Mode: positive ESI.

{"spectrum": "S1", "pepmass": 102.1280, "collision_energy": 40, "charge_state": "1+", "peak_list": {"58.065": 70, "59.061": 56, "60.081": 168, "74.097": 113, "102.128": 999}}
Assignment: Ion formula C6H16N+; adduct and structure open. tR 5.5 min.
Assigned peaks: 102.128: C6H16N+ precursor; 74.097: C4H12N+ loss of C2H4; 60.081: C3H10N+ loss of C3H6; 58.065: C3H8N+ loss of C3H8

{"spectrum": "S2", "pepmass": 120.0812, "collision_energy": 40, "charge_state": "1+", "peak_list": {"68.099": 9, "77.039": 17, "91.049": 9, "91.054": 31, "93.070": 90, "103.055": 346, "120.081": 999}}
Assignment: Ion formula C8H10N+; adduct and structure open. Possibly formed in the source. tR 5.5 min.
Assigned peaks: 120.081: C8H10N+ precursor; 103.055: C8H7+ loss of NH3; 93.070: C7H9+ loss of HCN; 91.054: C7H7+ loss of CH3N; 77.039: C6H5+ loss of C2H5N

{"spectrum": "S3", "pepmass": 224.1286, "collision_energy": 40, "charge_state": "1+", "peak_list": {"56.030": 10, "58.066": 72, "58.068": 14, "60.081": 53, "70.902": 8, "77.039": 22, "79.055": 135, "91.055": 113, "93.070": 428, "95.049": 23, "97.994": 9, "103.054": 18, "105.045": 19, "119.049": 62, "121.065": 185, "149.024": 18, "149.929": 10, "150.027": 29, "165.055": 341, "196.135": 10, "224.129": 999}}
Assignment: Ion formula C12H18NO3+; adduct and structure open. tR 5.5 min.
Candidates for C12H18NO3 [M]+, with the chance of each: tyrosine betaine, C[N+](C)(C)C(Cc1ccc(O)cc1)C(=O)O (0.10); C[N+](C)(C)CC(OC(=O)O)c1ccccc1 (in silico) (0.05); something else (0.85)
Assigned peaks: 224.129: C12H18NO3+ precursor; 165.055: C9H9O3+ loss of C3H9N; 121.065: C8H9O+; 119.049: C8H7O+; 103.054: C8H7+; 95.049: C6H7O+; 93.070: C7H9+; 91.055: C7H7+; 79.055: C6H7+; 77.039: C6H5+; 60.081: C3H10N+; 58.066: C3H8N+

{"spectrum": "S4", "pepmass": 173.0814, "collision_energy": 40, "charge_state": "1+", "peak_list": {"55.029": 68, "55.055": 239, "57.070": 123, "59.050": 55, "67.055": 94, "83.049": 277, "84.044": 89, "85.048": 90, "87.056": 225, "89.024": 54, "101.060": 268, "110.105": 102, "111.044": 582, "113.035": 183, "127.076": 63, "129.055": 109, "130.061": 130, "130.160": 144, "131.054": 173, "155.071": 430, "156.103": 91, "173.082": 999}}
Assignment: Ion formula C8H13O4+; adduct and structure open. Possibly formed in the source. tR 5.5 min.
Assigned peaks: 173.082: C8H13O4+ precursor; 155.071: C8H11O3+ loss of H2O; 129.055: C6H9O3+ loss of C2H4O; 127.076: C7H11O2+ loss of CH2O2; 111.044: C6H7O2+ loss of C2H6O2; 101.060: C5H9O2+ loss of C3H4O2; 89.024: C3H5O3+ loss of C5H8O; 83.049: C5H7O+ loss of C3H6O3; 67.055: C5H7+; 59.050: C3H7O+; 57.070: C4H9+; 55.055: C4H7+

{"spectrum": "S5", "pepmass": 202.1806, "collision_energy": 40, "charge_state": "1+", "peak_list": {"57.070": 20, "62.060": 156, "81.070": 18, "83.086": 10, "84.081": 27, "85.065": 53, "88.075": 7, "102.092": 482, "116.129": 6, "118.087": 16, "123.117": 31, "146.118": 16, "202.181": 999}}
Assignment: 4-Hydroxy-1-(2-hydroxyethyl)-2,2,6,6-tetramethylpiperidine, C11H23NO2, [M+H]+, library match (level 2). SMILES CC1(C)CC(O)CC(C)(C)N1CCO. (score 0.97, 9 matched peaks). tR 5.5 min.
Assigned peaks: 202.181: C11H24NO2+ precursor; 146.118: C7H16NO2+ loss of C4H8; 123.117: C9H15+ loss of C2H9NO2; 102.092: C5H12NO+; 88.075: C4H10NO+; 85.065: C5H9O+; 84.081: C5H10N+ tetrahydropyridinium (piperidine type); 83.086: C6H11+; 81.070: C6H9+; 62.060: C2H8NO+

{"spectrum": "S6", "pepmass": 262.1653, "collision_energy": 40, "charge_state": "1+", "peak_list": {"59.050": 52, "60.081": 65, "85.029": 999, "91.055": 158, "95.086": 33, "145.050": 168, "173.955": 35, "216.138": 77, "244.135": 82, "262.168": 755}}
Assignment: [M+H]+ of CAR 5:0;O, C12H23NO5 (rule-based lipid annotation). tR 5.5 min.
Assigned peaks: 262.168: C12H24NO5+ precursor; 145.050: C6H9O4+; 91.055: C7H7+; 85.029: C4H5O2+; 60.081: C3H10N+; 59.050: C3H7O+

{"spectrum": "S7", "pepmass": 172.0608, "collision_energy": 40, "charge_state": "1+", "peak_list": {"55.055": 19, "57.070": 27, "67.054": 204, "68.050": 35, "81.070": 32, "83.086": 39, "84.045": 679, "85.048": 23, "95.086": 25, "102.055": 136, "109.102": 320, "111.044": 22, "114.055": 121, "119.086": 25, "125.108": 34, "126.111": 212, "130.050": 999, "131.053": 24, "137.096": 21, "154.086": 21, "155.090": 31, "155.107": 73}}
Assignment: Ion formula C7H10NO4+; adduct and structure open. Possibly formed in the source. tR 5.5 min.
Assigned peaks: 130.050: C5H8NO3+ loss of C2H2O; 114.055: C5H8NO2+ loss of C2H2O2; 102.055: C4H8NO2+ loss of C3H2O2; 84.045: C4H6NO+ loss of C3H4O3; 67.054: C5H7+

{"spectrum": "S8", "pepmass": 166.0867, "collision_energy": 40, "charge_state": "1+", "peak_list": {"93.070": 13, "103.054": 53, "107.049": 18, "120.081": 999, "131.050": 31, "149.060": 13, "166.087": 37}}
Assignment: Ion formula C9H12NO2+; adduct and structure open. Class: Carboxylic acids and derivatives. tR 5.5 min.
Assigned peaks: 166.087: C9H12NO2+ precursor; 120.081: C8H10N+ loss of CH2O2; 103.054: C8H7+ loss of CH5NO2

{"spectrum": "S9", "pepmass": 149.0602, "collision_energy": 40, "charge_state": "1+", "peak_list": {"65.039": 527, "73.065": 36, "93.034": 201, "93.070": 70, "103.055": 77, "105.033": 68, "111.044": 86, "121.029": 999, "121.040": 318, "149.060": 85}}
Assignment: Ion formula C9H9O2+; adduct and structure open. tR 5.5 min.
Candidates for C9H10O3 [M+H-H2O]+, with the chance of each: Ethyl salicylate, CCOC(=O)c1ccccc1O (0.19); 2-Ethoxybenzoic acid, CCOc1ccccc1C(=O)O (0.03); something else (0.78)
Assigned peaks: 149.060: C9H9O2+ precursor; 121.029: C7H5O2+ loss of C2H4; 111.044: C6H7O2+ loss of C3H2; 105.033: C7H5O+ loss of C2H4O; 103.055: C8H7+ loss of CH2O2; 93.070: C7H9+ loss of C2O2; 93.034: C6H5O+ loss of C3H4O; 65.039: C5H5+ loss of C4H4O2

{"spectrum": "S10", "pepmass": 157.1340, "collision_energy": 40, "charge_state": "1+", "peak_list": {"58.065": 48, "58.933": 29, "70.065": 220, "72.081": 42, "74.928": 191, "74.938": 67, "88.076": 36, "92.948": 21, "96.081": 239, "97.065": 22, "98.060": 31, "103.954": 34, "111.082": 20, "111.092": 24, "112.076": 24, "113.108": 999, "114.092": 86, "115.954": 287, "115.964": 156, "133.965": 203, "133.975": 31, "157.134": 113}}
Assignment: Ion formula C8H17N2O+; adduct and structure open. tR 5.5 min.
Assigned peaks: 157.134: C8H17N2O+ precursor; 114.092: C6H12NO+ loss of C2H5N; 113.108: C6H13N2+ loss of C2H4O; 96.081: C6H10N+ loss of C2H7NO; 72.081: C4H10N+ loss of C4H7NO; 70.065: C4H8N+ loss of C4H9NO; 58.065: C3H8N+ loss of C5H9NO

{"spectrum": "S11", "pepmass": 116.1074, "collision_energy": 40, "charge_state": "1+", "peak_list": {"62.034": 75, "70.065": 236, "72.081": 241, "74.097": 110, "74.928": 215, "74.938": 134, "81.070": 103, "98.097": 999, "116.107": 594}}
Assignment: Ion formula C6H14NO+; adduct and structure open. tR 5.5 min.
Assigned peaks: 116.107: C6H14NO+ precursor; 98.097: C6H12N+ loss of H2O; 81.070: C6H9+ loss of H2O + NH3; 74.097: C4H12N+ loss of C2H2O; 72.081: C4H10N+ loss of C2H4O; 70.065: C4H8N+ loss of C2H6O

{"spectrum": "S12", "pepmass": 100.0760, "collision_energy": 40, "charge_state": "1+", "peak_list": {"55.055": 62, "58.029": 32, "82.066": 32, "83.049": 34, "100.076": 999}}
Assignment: Ion formula C5H10NO+; adduct and structure open. Possibly formed in the source. tR 5.5 min.
Assigned peaks: 100.076: C5H10NO+ precursor; 83.049: C5H7O+ loss of NH3; 82.066: C5H8N+ loss of H2O; 58.029: C2H4NO+ loss of C3H6; 55.055: C4H7+ loss of CH3NO

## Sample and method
Acquired on: Thermo Q Exactive HF-X Orbitrap
Method: positive ion data-dependent MS/MS
Run type: pooled QC
Run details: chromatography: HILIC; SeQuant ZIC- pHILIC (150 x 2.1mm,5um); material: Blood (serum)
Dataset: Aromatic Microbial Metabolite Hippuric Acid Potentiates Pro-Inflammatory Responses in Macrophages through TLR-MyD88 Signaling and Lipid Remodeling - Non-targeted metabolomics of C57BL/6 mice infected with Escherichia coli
